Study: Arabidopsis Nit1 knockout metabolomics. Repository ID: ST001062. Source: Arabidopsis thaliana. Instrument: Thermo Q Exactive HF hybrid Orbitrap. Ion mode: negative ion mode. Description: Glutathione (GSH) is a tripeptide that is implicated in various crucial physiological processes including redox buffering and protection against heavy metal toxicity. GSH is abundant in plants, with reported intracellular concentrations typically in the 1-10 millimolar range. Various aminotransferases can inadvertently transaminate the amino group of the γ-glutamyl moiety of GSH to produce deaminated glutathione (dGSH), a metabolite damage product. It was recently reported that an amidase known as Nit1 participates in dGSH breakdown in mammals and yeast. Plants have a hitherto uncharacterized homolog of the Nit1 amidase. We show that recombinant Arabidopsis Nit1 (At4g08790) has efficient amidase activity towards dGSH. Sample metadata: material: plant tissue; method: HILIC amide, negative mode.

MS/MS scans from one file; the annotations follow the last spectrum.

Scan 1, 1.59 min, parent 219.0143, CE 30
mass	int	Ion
56.0135	6
57.0332	37	C3H5O-
58.0818	6
60.9422	6
71.0125	62	C3H3O2-
73.0280	9	C3H5O2-
83.0124	12	C4H3O2-
85.0282	24	C4H5O2-
99.0074	100	C4H3O3-
111.0074	57	C5H3O3-
129.0181	80	C5H5O4- (loss of C2H2O4)
160.8414	9
Scan 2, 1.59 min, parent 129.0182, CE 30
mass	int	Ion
57.0334	12	C3H5O- (loss of C2O3)
67.0177	28	C4H3O- (loss of CH2O3)
73.0285	8	C3H5O2- (loss of C2O2)
85.0282	100	C4H5O2- (loss of CO2)
129.0180	58	C5H5O4- precursor
Scan 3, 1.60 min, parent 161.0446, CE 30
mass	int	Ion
59.0125	79	C2H3O2-
71.0124	55	C3H3O2- (loss of C3H6O3)
71.0488	26	C4H7O- (loss of C2H2O4)
72.9918	7	C2HO3- (loss of C4H8O2)
73.0282	100	C3H5O2- (loss of C3H4O3)
75.0075	22	C2H3O3- (loss of C4H6O2)
81.0333	52	C5H5O- (loss of CH4O4)
97.0284	23	C5H5O2- (loss of CH2O2 + H2O)
99.0075	44	C4H3O3- (loss of C2H6O2)
99.0438	15
113.0231	5	C5H5O3- (loss of CH4O2)
125.0233	45	C6H5O3- (loss of 2 H2O)
143.0342	49	C6H7O4- (loss of H2O)
161.0451	46	C6H9O5- precursor

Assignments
1 (219.0143): The ion is C7H7O8-.
2 (129.0182): The ion is C5H5O4-.
3 (161.0446): Level 3: related to the [M-H-H2O]- ion of Gluconic acid, O=C(O)C(O)C(O)C(O)C(O)CO, with -O (-15.9949 Da). That gives C6H9O5-. Treat the relationship as a lead only.
